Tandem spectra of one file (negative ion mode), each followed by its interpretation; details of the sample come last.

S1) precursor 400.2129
278.1764	1.00 [C16H24NO3- (loss of C7H6O2)]
121.0297	0.32 [C7H5O2-]
98.0249	0.12 [C4H4NO2-]
279.1788	0.09
400.2119	0.09 [precursor]
Interpretation: The ion is C23H30NO5-. Class: Phenols. Confidence 0.99. CE 27.5.

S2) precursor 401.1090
401.1090	1.00 [precursor]
267.0721	0.67
249.0617	0.35 [C9H13O8- (loss of C8H8O3)]
113.0245	0.32 [C5H5O3-]
71.0138	0.27 [C3H3O2-]
85.0295	0.25 [C4H5O2-]
151.0401	0.23 [C8H7O3-]
59.0138	0.22 [C2H3O2-]
75.0088	0.20 [C2H3O3-]
107.0504	0.13
99.0088	0.12 [C4H3O3-]
87.0090	0.11 [C3H3O3-]
133.0296	0.10
95.0138	0.06 [C5H3O2-]
89.0246	0.06 [C3H5O3-]
72.9931	0.05 [C2HO3-]
123.0454	0.05 [C7H7O2-]
117.0196	0.04 [C4H5O4-]
Interpretation: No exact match. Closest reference: 6-(3-benzoyloxy-2-hydroxypropoxy)-3,4,5-trihydroxyoxane-2-carboxylic acid, O=C(OCC(O)COC1OC(C(=O)O)C(O)C(O)C1O)c1ccccc1 ([M-H]- 371.0984), shifted by +30.0106 (+CH2O). Ion C17H21O11-, neutral C17H22O11. Treat the relationship as a lead only. CE 27.5.

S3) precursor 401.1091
401.1089	1.00 [precursor]
267.0721	0.50 [C9H15O9- (loss of C8H6O2)]
87.0088	0.31 [C3H3O3-]
113.0245	0.31 [C5H5O3-]
71.0138	0.29 [C3H3O2-]
249.0609	0.23 [C9H13O8- (loss of C8H8O3)]
85.0296	0.23 [C4H5O2-]
265.0716	0.20 [C13H13O6- (loss of C4H8O5)]
59.0138	0.17 [C2H3O2-]
295.0827	0.16 [C14H15O7- (loss of C3H6O4)]
75.0088	0.15 [C2H3O3-]
151.0399	0.14 [C8H7O3-]
179.0714	0.10 [C10H11O3-]
89.0245	0.09 [C3H5O3-]
107.0503	0.09 [C7H7O-]
99.0087	0.09 [C4H3O3-]
133.0296	0.08 [C8H5O2-]
341.1076	0.07
Interpretation: C17H21O11-; most likely C17H22O11 as [M-H]-. No structure assigned. Class: Organooxygen compounds. Confidence 0.96. CE 27.5.
Structure candidates for C17H22O11 [M-H]-, most likely first: O=C(Cc1ccc(O)cc1)OCC(O)COC1OC(C(=O)O)C(O)C(O)C1O (in silico): 11%; something else: 89%

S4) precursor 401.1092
401.1084	1.00 [precursor]
108.0218	0.79 [C6H4O2-•]
152.0116	0.71 [C7H4O4-•]
109.0297	0.63 [C6H5O2-]
153.0196	0.28 [C7H5O4-]
59.0138	0.12 [C2H3O2-]
73.0295	0.10 [C3H5O2-]
71.0139	0.09 [C3H3O2-]
85.0295	0.07 [C4H5O2-]
383.0971	0.06
101.0245	0.05 [C4H5O3-]
103.0404	0.05 [C4H7O3-]
95.0140	0.05 [C5H3O2-]
89.0247	0.04 [C3H5O3-]
137.0246	0.04 [C7H5O3-]
113.0251	0.04 [C5H5O3-]
123.0092	0.04
Interpretation: C17H21O11-; most likely C17H22O11 as [M-H]-. No structure assigned. Class: Organooxygen compounds. Confidence 0.99. CE 27.5.

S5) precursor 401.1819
239.1288	1.00 [C13H19O4- (loss of C6H10O5)]
401.1832	0.97 [precursor]
59.0139	0.71 [C2H3O2-]
101.0245	0.56 [C4H5O3-]
71.0138	0.56 [C3H3O2-]
224.1054	0.44 [C12H16O4-•]
209.0820	0.37 [C11H13O4- (loss of C8H16O5)]
123.0087	0.34
169.0146	0.33 [C7H5O5-]
125.0247	0.32 [C6H5O3-]
85.0295	0.30 [C4H5O2-]
69.0728	0.27
89.0246	0.25 [C3H5O3-]
151.0036	0.24
113.0242	0.24 [C5H5O3-]
73.0296	0.20 [C3H5O2-]
83.0136	0.16 [C4H3O2-]
139.0037	0.14
Interpretation: C19H29O9-; most likely C19H30O9 as [M-H]-. No structure assigned. Confidence 0.99. CE 27.5.

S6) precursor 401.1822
239.1290	1.00 [C13H19O4- (loss of C6H10O5)]
224.1055	0.73 [C12H16O4-•]
137.0246	0.35 [C7H5O3-]
240.1324	0.07
165.0559	0.06 [C9H9O3-]
225.1087	0.05
Interpretation: C19H29O9-; most likely C19H30O9 as [M-H]-. No structure assigned. Confidence 0.98. CE 27.5.

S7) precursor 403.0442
96.9697	1.00 [H2O4P-]
305.0666	0.82 [C15H13O7- (loss of H3PO4)]
78.9591	0.63 [O3P-]
125.0246	0.56 [C6H5O3-]
96.9603	0.30
137.0246	0.27 [C7H5O3-]
139.0401	0.14 [C7H7O3-]
165.0191	0.12 [C8H5O4-]
265.0038	0.12
179.0349	0.12 [C9H7O4-]
109.0292	0.10 [C6H5O2-]
61.9884	0.10
375.0048	0.10
167.0352	0.09 [C8H7O4-]
359.0447	0.08
219.0663	0.07 [C12H11O4- (loss of C3H5O7P)]
296.9934	0.07
123.0089	0.06
Interpretation: The ion is C15H16O11P-. Confidence 0.91. CE 27.5.

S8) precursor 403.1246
403.1244	1.00 [precursor]
169.0144	0.24 [C7H5O5-]
125.0245	0.19 [C6H5O3-]
123.0090	0.17
151.0038	0.14
59.0139	0.08 [C2H3O2-]
71.0139	0.07 [C3H3O2-]
139.0038	0.07
101.0245	0.05 [C4H5O3-]
107.0140	0.05
140.0118	0.04 [C6H4O4-•]
168.0067	0.04 [C7H4O5-•]
85.0296	0.04 [C4H5O2-]
111.0090	0.03 [C5H3O3-]
361.0017	0.03
342.9898	0.03
95.0140	0.03 [C5H3O2-]
113.0246	0.03 [C5H5O3-]
Interpretation: C17H23O11-; most likely C17H24O11 as [M-H]-. No structure assigned. Confidence 0.98. CE 27.5.
Structure candidates for C17H24O11 [M-H]-, most likely first: CC(O)C(C)OC1OC(COC(=O)c2cc(O)c(O)c(O)c2)C(O)C(O)C1O (in silico): 15%; something else: 85%

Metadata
Organism listed for the study: Callistemon rigidus
Acquired on: Q Exactive
Project: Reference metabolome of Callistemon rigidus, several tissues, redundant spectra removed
